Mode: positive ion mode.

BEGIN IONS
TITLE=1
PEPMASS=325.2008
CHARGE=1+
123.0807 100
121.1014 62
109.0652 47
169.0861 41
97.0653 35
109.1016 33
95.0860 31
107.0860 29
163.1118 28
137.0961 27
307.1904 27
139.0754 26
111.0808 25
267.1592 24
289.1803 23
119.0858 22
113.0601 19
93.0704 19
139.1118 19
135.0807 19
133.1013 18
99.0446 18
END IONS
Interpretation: The ion is C18H29O5+. (p = 0.99). Retention 7.7 min.
Assigned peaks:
  m/z 307.1904 C18H27O4+ (H2O lost)
  m/z 289.1803 C18H25O3+ (2 H2O lost)
  m/z 267.1592 C15H23O4+ (C3H6O lost)
  m/z 169.0861 C9H13O3+ (C9H16O2 lost)
  m/z 163.1118 C11H15O+ (C7H14O4 lost)
  m/z 139.1118 C9H15O+ (C9H14O4 lost)
  m/z 139.0754 C8H11O2+ (C10H18O3 lost)
  m/z 119.0858 C9H11+
  m/z 113.0601 C6H9O2+
  m/z 111.0808 C7H11O+
  m/z 109.1016 C8H13+
  m/z 109.0652 C7H9O+
  m/z 107.0860 C8H11+
  m/z 99.0446 C5H7O2+
  m/z 97.0653 C6H9O+
  m/z 95.0860 C7H11+
  m/z 93.0704 C7H9+

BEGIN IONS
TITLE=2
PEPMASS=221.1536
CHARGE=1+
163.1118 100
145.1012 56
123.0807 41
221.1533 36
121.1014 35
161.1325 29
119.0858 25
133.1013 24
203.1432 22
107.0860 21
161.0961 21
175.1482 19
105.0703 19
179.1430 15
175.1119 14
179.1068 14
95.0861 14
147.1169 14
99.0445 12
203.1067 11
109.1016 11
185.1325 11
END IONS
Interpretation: The ion is C14H21O2+. (p = 1.00). Retention 7.7 min.
Assigned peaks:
  m/z 221.1533 C14H21O2+ precursor
  m/z 203.1432 C14H19O+ (H2O lost)
  m/z 185.1325 C14H17+ (2 H2O lost)
  m/z 179.1430 C12H19O+ (C2H2O lost)
  m/z 179.1068 C11H15O2+ (C3H6 lost)
  m/z 175.1482 C13H19+ (CH2O2 lost)
  m/z 175.1119 C12H15O+ (C2H6O lost)
  m/z 163.1118 C11H15O+ (C3H6O lost)
  m/z 161.1325 C12H17+ (C2H4O2 lost)
  m/z 161.0961 C11H13O+ (C3H8O lost)
  m/z 147.1169 C11H15+ (C3H6O2 lost)
  m/z 145.1012 C11H13+ (C3H8O2 lost)
  m/z 119.0858 C9H11+ (C5H10O2 lost)
  m/z 109.1016 C8H13+ (C6H8O2 lost)
  m/z 107.0860 C8H11+ (C6H10O2 lost)
  m/z 105.0703 C8H9+ (C6H12O2 lost)
  m/z 99.0445 C5H7O2+ (C9H14 lost)
  m/z 95.0861 C7H11+ (C7H10O2 lost)

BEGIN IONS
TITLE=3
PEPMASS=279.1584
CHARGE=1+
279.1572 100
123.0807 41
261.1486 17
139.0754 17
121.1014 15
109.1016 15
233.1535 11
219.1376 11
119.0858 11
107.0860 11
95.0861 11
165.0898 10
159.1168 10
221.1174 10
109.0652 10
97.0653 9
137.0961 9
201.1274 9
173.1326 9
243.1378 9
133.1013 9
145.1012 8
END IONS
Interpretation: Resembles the [M+H-2H2O]+ spectrum of Dihydroartemisinin (CC1CCC2C(C)C(O)OC3OC4(C)CCC1C32OO4, m/z 249.1485); the precursor differs by +CH2O. That gives C16H23O4+. The formula is firmer than the structure. Retention 7.7 min.
Assigned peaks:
  m/z 279.1572 C16H23O4+ precursor
  m/z 261.1486 C16H21O3+ (H2O lost)
  m/z 243.1378 C16H19O2+ (2 H2O lost)
  m/z 233.1535 C15H21O2+ (CH2O2 lost)
  m/z 221.1174 C13H17O3+ (C3H6O lost)
  m/z 201.1274 C14H17O+ (C2H6O3 lost)
  m/z 145.1012 C11H13+ (C5H10O4 lost)
  m/z 139.0754 C8H11O2+ (C8H12O2 lost)
  m/z 119.0858 C9H11+ (C7H12O4 lost)
  m/z 109.0652 C7H9O+ (C9H14O3 lost)
  m/z 107.0860 C8H11+ (C8H12O4 lost)
  m/z 97.0653 C6H9O+ (C10H14O3 lost)
  m/z 95.0861 C7H11+ (C9H12O4 lost)

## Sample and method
Source given for the study: environmental samples
Mass spectrometer: Q Exactive
Run details: method: positive mode; extract: PPL solid-phase extraction; material: seawater dissolved organic matter
Dataset: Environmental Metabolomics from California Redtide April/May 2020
